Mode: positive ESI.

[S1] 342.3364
msms = [(69.0064,8),(283.2627,100,"C18H35O2+ loss of C3H9N"),(284.2657,9),(342.3369,41,"precursor")]
What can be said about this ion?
Composition C21H44NO2+; not identified further. Confidence 0.99. Collision energy 27.5.

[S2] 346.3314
msms = [(56.0496,4),(57.0700,3),(60.0441,2),(74.0600,25,"C3H8NO+"),(88.0756,51,"C4H10NO+"),(112.0993,2),(254.2839,100,"C17H36N+ loss of C3H8O3"),(255.2872,9),(284.2943,91,"C18H38NO+ loss of C2H6O2"),(285.2977,8),(286.3105,6,"C18H40NO+ loss of C2H4O2"),(346.3309,81,"precursor")]
Annotation?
Ion formula probably C20H44NO3+. Confidence 0.89. Collision energy 27.5.

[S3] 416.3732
msms = [(67.0543,38,"C5H7+"),(69.0698,26,"C5H9+"),(81.0697,99,"C6H9+"),(83.0854,56,"C6H11+"),(93.0697,34,"C7H9+"),(95.0854,86,"C7H11+"),(97.1011,47,"C7H13+"),(107.0854,41,"C8H11+"),(109.1011,25,"C8H13+"),(119.0854,100,"C9H11+"),(120.0887,37),(121.1010,39),(131.0852,24,"C10H11+"),(163.1478,57,"C12H19+"),(175.1480,74,"C13H19+"),(181.1587,24,"C12H21O+"),(193.1588,28,"C13H21O+"),(228.1960,43,"C13H26NO2+ loss of C11H24O2")]
What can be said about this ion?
Ion formula probably C24H50NO4+. Confidence 0.70. Collision energy 27.5.

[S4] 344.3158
msms = [(56.0497,20,"C3H6N+"),(57.0700,3),(58.0652,3),(60.0444,3),(72.0444,6,"C3H6NO+"),(74.0600,15,"C3H8NO+"),(89.0595,3),(104.0704,92,"C4H10NO2+"),(252.2686,3),(282.2784,17,"C18H36NO+ loss of C2H6O2"),(284.2953,4,"C18H38NO+ loss of C2H4O2"),(300.2892,23,"C18H38NO2+ loss of C2H4O"),(344.3153,100,"precursor")]
Annotation?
Composition C20H42NO3+; not identified further. Confidence 0.98. Collision energy 27.5.

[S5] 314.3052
msms = [(57.0698,3),(71.0851,2),(86.0593,19,"C4H8NO+"),(100.0749,7,"C5H10NO+"),(104.0700,3),(296.2944,100,"C19H38NO+ loss of H2O"),(297.2979,8),(314.3051,47,"precursor")]
Best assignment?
Likely formula C19H39NO2 ([M+H]+, ion C19H40NO2+). Confidence 0.90. Collision energy 27.5.

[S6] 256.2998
msms = [(57.0701,17,"C4H9+ loss of C13H29N"),(71.0855,14,"C5H11+ loss of C12H27N"),(81.0183,2),(85.1011,8,"C6H13+ loss of C11H25N"),(256.2995,100,"precursor")]
Best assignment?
Composition C17H38N+; not identified further. Confidence 1.00. Collision energy 27.5.

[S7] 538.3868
msms = [(60.0809,10,"C3H10N+"),(68.9320,10),(68.9563,11),(69.0151,12),(69.0556,11),(69.0800,11),(86.0963,19,"C5H12N+"),(104.1069,84,"C5H14NO+"),(184.0732,100),(397.2942,20)]
Which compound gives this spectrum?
Level 3: LPC 19:0 | C27H56NO7P | [M+H]+. Collision energy 27.5.

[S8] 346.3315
msms = [(74.0600,25,"C3H8NO+"),(88.0756,51,"C4H10NO+"),(235.0518,7),(254.2839,100,"C17H36N+ loss of C3H8O3"),(255.2869,9),(284.2944,86,"C18H38NO+ loss of C2H6O2"),(285.2983,8),(286.3094,5,"C18H40NO+ loss of C2H4O2"),(291.1145,4),(346.3311,80,"precursor")]
What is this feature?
Composition C20H44NO3+; not identified further. Confidence 0.94. Collision energy 27.5.
Ranked candidates for C20H43NO3 [M+H]+: CCCCCCCCCCCCCCCCN(CCO)OCCO (in silico) 0.15 | 2-[2-(2-hydroxyethoxy)ethyl-tetradecylamino]ethanol, CCCCCCCCCCCCCCN(CCO)CCOCCO 0.05 | other 0.80

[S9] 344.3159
msms = [(56.0497,18,"C3H6N+"),(57.0701,3),(58.0653,3),(72.0443,6,"C3H6NO+"),(74.0600,15,"C3H8NO+"),(89.0595,4),(100.0754,3),(104.0704,97,"C4H10NO2+"),(133.0859,3),(252.2685,3),(282.2789,17,"C18H36NO+ loss of C2H6O2"),(284.2947,4),(300.2890,20,"C18H38NO2+ loss of C2H4O"),(344.3152,100,"precursor")]
Best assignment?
Composition C20H42NO3+; not identified further. Confidence 0.98. Collision energy 27.5.

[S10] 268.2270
msms = [(55.0545,11,"C4H7+"),(67.0543,51,"C5H7+"),(69.0699,14,"C5H9+ loss of C11H21NO2"),(81.0698,93,"C6H9+ loss of C10H21NO2"),(83.0854,19,"C6H11+ loss of C10H19NO2"),(93.0699,20,"C7H9+ loss of C9H21NO2"),(95.0854,100,"C7H11+ loss of C9H19NO2"),(97.1011,14,"C7H13+ loss of C9H17NO2"),(107.0853,17,"C8H11+ loss of C8H19NO2"),(109.1010,78,"C8H13+ loss of C8H17NO2"),(121.1010,34),(123.1166,35),(133.1009,21,"C10H13+ loss of C6H17NO2"),(135.1166,27,"C10H15+ loss of C6H15NO2"),(149.1325,14,"C11H17+ loss of C5H13NO2"),(215.1787,13,"C16H23+ loss of 2 H2O + NH3"),(251.2000,38,"C16H27O2+ loss of NH3"),(268.2272,18,"precursor")]
What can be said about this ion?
Composition C16H30NO2+; not identified further. Confidence 0.97. Collision energy 27.5.

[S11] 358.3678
msms = [(57.0701,1,"C4H9+"),(70.0651,2,"C4H8N+"),(71.0855,1,"C5H11+"),(88.0756,4,"C4H10NO+"),(102.0912,1,"C5H12NO+"),(106.0861,3,"C4H12NO2+"),(312.3260,1),(314.3418,1,"C20H44NO+ loss of C2H4O"),(340.3569,5,"C22H46NO+ loss of H2O"),(341.3603,1),(358.3672,100,"precursor")]
Which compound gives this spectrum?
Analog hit: Lauryldiethanolamine | CCCCCCCCCCCCN(CCO)CCO | [M+H]+ | delta +84.0939 | +C6H12. That gives C22H47NO2 ([M+H]+). Treat the relationship as a lead only. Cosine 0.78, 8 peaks. Collision energy 27.5.

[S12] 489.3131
msms = [(57.0701,7,"C4H9+"),(74.0963,3),(265.0619,43,"C13H14O4P+"),(321.1243,51,"C17H22O4P+ loss of C12H24"),(377.1869,100,"C21H30O4P+ loss of C8H16"),(378.1912,4),(433.2494,25,"C25H38O4P+ loss of C4H8")]
What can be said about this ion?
Likely formula C29H45O4P ([M+H]+, ion C29H46O4P+). Class: Organic phosphoric acids and derivatives. Confidence 0.96. Collision energy 27.5.
Ranked candidates for C29H45O4P [M+H]+: bis(2,4-ditert-butylphenyl) methyl phosphate, COP(=O)(Oc1ccc(C(C)(C)C)cc1C(C)(C)C)Oc1ccc(C(C)(C)C)cc1C(C)(C)C 0.30 | Cc1cc(C(C)(C)C)c(OP(=O)(O)Oc2ccc(C(C)(C)C)cc2C(C)(C)C)c(C(C)(C)C)c1 (in silico) 0.08 | other 0.62

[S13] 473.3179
msms = [(57.0701,4),(59.0605,2),(249.0672,19,"C13H14O3P+"),(305.1296,44,"C17H22O3P+ loss of C12H24"),(306.1334,3),(361.1919,100,"C21H30O3P+ loss of C8H16"),(362.1951,6),(417.2546,31,"C25H38O3P+ loss of C4H8"),(418.2567,2),(473.3180,3,"precursor")]
What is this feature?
Likely formula C29H45O3P ([M+H]+, ion C29H46O3P+). Confidence 0.94. Collision energy 27.5.
Ranked candidates for C29H45O3P [M+H]+: CC(C)(C)c1ccc(OP(C)(=O)Oc2ccc(C(C)(C)C)cc2C(C)(C)C)c(C(C)(C)C)c1 0.25 | bis(2,4-ditert-butylphenyl) methyl phosphite, COP(Oc1ccc(C(C)(C)C)cc1C(C)(C)C)Oc1ccc(C(C)(C)C)cc1C(C)(C)C 0.14 | Cc1cc(C(C)(C)C)c(OP(O)Oc2ccc(C(C)(C)C)cc2C(C)(C)C)c(C(C)(C)C)c1 0.11 | other 0.50

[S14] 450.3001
msms = [(232.1331,19,"C14H18NO2+"),(389.2344,26,"C26H31NO2+•"),(390.2421,100,"C26H32NO2+ loss of C3H8O"),(391.2465,11),(404.2575,59,"C27H34NO2+ loss of C2H6O"),(450.3017,47,"precursor")]
Best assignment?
Composition C29H40NO3+; not identified further. Confidence 0.93. Collision energy 27.5.

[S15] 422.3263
msms = [(57.0701,11,"C4H9+"),(71.0855,20,"C5H11+"),(149.0232,100,"C8H5O3+"),(167.0338,18,"C8H7O4+")]
What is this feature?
Likely formula C25H40O4 ([M+NH4]+, ion C25H44NO4+). Class: Benzene and substituted derivatives. Confidence 0.94. Collision energy 27.5.

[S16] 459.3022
msms = [(57.0701,9,"C4H9+"),(235.0517,40,"C12H12O3P+"),(291.1141,50,"C16H20O3P+ loss of C12H24"),(347.1765,100,"C20H28O3P+ loss of C8H16"),(348.1801,7),(403.2399,10,"C24H36O3P+ loss of C4H8")]
Identity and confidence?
Likely formula C28H43O3P ([M+H]+, ion C28H44O3P+). Confidence 0.91. Collision energy 27.5.
Ranked candidates for C28H43O3P [M+H]+: bis(2,4-ditert-butylphenyl) hydrogen phosphite, CC(C)(C)c1ccc(OP(O)Oc2ccc(C(C)(C)C)cc2C(C)(C)C)c(C(C)(C)C)c1 0.49 | bis(3,5-ditert-butylphenyl) hydrogen phosphite, CC(C)(C)c1cc(OP(O)Oc2cc(C(C)(C)C)cc(C(C)(C)C)c2)cc(C(C)(C)C)c1 0.03 | bis(3,4-ditert-butylphenyl) hydrogen phosphite, CC(C)(C)c1ccc(OP(O)Oc2ccc(C(C)(C)C)c(C(C)(C)C)c2)cc1C(C)(C)C 0.03 | other 0.45

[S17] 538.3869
msms = [(86.0962,17,"C5H12N+"),(104.1068,78,"C5H14NO+"),(184.0732,100),(299.0611,17),(301.0595,19),(397.2953,28)]
What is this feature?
lysophosphatidylcholine; LPC 19:0; C27H56NO7P; [M+H]+. Collision energy 27.5.

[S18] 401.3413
msms = [(81.0698,9,"C6H9+"),(95.0853,9,"C7H11+"),(109.1009,5,"C8H13+"),(145.1009,3,"C11H13+"),(159.1166,3,"C12H15+"),(175.1122,5,"C12H15O+"),(365.3197,6,"C27H41+ loss of 2 H2O"),(383.3309,9,"C27H43O+ loss of H2O"),(401.3409,100,"precursor")]
Identity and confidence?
Composition C27H45O2+; not identified further. Confidence 1.00. Collision energy 27.5.

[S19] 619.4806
msms = [(60.0810,2),(68.8887,1),(68.9248,2),(68.9724,1),(69.0361,1),(86.0963,10,"C5H12N+"),(104.1068,1),(124.9997,4,"C2H6O4P+"),(184.0732,100),(185.0768,2)]
Best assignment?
Fragments are those of a sphingomyelin. Mass fits SM 28:1;O2, C33H67N2O6P, as [M+H]+. Collision energy 27.5.

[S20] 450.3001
msms = [(60.0809,47,"C3H10N+"),(69.0942,23),(71.0854,22,"C5H11+"),(149.0235,23,"C8H5O3+"),(389.2343,26,"C26H31NO2+•"),(390.2420,100,"C26H32NO2+ loss of C3H8O"),(404.2578,65,"C27H34NO2+ loss of C2H6O"),(450.3004,55,"precursor")]
What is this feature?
Composition C29H40NO3+; not identified further. Confidence 0.93. Collision energy 27.5.

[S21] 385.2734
msms = [(57.0337,17,"C3H5O+"),(67.0543,83,"C5H7+"),(79.0541,80,"C6H7+"),(81.0698,64,"C6H9+"),(91.0541,100,"C7H7+"),(93.0698,88,"C7H9+"),(95.0854,45,"C7H11+"),(105.0698,61,"C8H9+"),(107.0854,36,"C8H11+"),(117.0697,38,"C9H9+"),(119.0854,49,"C9H11+"),(121.1009,20),(129.0696,19,"C10H9+"),(131.0854,47,"C10H11+"),(133.1010,28,"C10H13+"),(143.0854,18,"C11H11+"),(145.1010,25,"C11H13+"),(385.2728,74,"precursor")]
What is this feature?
Composition C25H37O3+; not identified further. Confidence 0.99. Collision energy 27.5.

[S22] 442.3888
msms = [(55.0545,16,"C4H7+"),(57.0701,2,"C4H9+"),(58.0653,47,"C3H8N+"),(60.0445,2,"C2H6NO+"),(68.9106,3),(69.0987,2),(83.0854,11,"C6H11+"),(103.0389,9,"C4H7O3+"),(146.0810,3,"C6H12NO3+"),(246.1704,3,"C12H24NO4+ loss of C14H28"),(252.2689,4,"C17H34N+ loss of C9H18O4"),(254.2840,43,"C17H36N+ loss of C9H16O4"),(255.2876,3),(270.2787,3,"C17H36NO+ loss of C9H16O3"),(296.2947,6,"C19H38NO+ loss of C7H14O3"),(324.2896,4,"C20H38NO2+ loss of C6H14O2"),(342.2996,20,"C20H40NO3+ loss of C6H12O"),(442.3884,100,"precursor")]
Best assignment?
Ion formula probably C26H52NO4+. Confidence 0.89. Collision energy 27.5.

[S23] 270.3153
msms = [(57.0701,27,"C4H9+"),(71.0855,21,"C5H11+ loss of C13H29N"),(85.1011,12,"C6H13+ loss of C12H27N"),(270.3151,100,"precursor")]
Annotation?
Composition C18H40N+; not identified further. Confidence 1.00. Collision energy 27.5.

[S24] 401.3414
msms = [(81.0697,8,"C6H9+"),(83.0854,3,"C6H11+"),(95.0854,8,"C7H11+"),(109.1010,4,"C8H13+"),(159.1168,3,"C12H15+"),(175.1112,5,"C12H15O+"),(365.3192,6,"C27H41+ loss of 2 H2O"),(383.3305,9,"C27H43O+ loss of H2O"),(401.3410,100,"precursor")]
Best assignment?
Composition C27H45O2+; not identified further. Confidence 1.00. Collision energy 27.5.

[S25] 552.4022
msms = [(60.0810,9,"C3H10N+"),(68.9700,9),(69.0352,8),(74.0964,17,"C4H12N+"),(86.0962,17,"C5H12N+"),(104.1068,87,"C5H14NO+"),(124.9995,9,"C2H6O4P+"),(184.0732,100),(199.0966,9,"C10H15O4+"),(552.3997,8,"precursor")]
What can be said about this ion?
Fragments are those of a lysophosphatidylcholine. Mass fits LPC 20:0, C28H58NO7P, as [M+H]+. Collision energy 27.5.

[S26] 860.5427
msms = [(67.0543,21,"C5H7+"),(79.0541,21,"C6H7+"),(81.0698,20,"C6H9+"),(91.0541,29,"C7H7+"),(93.0698,26,"C7H9+"),(95.0854,21,"C7H11+"),(105.0697,20,"C8H9+"),(107.0855,14,"C8H11+"),(117.0696,13,"C9H9+"),(119.0852,20,"C9H11+"),(121.1009,12),(131.0854,16,"C10H11+"),(133.1008,13,"C10H13+"),(145.1010,10,"C11H13+"),(184.0733,15),(203.1791,12,"C15H23+"),(361.2730,72,"C23H37O3+"),(385.2729,100,"C25H37O3+")]
Identity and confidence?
Likely formula C48H78NO10P ([M+H]+, ion C48H79NO10P+). Confidence 0.91. Collision energy 27.5.

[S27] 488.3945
msms = [(57.0701,76,"C4H9+"),(74.0963,65),(127.1115,10,"C8H15O+"),(327.2524,100,"C19H35O4+ loss of C8H19NO2")]
Best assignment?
Composition C27H54NO6+; not identified further. Class: Glycerolipids. Confidence 1.00. Collision energy 27.5.

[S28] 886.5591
msms = [(68.9465,22),(69.0111,22),(79.0540,23,"C6H7+"),(81.0697,20,"C6H9+"),(91.0540,20,"C7H7+"),(93.0696,22,"C7H9+"),(184.0733,31),(385.2732,84,"C25H37O3+"),(387.2885,100,"C25H39O3+")]
Which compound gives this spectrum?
Composition C50H81NO10P+; not identified further. Confidence 1.00. Collision energy 27.5.

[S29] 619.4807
msms = [(60.0809,2),(69.0931,1),(86.0963,10,"C5H12N+"),(104.1067,1),(124.9998,4),(184.0732,100),(185.0767,2)]
Identity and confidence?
SM 28:1;O2, C33H67N2O6P, [M+H]+; sphingomyelin by its class-specific fragments. Collision energy 27.5.
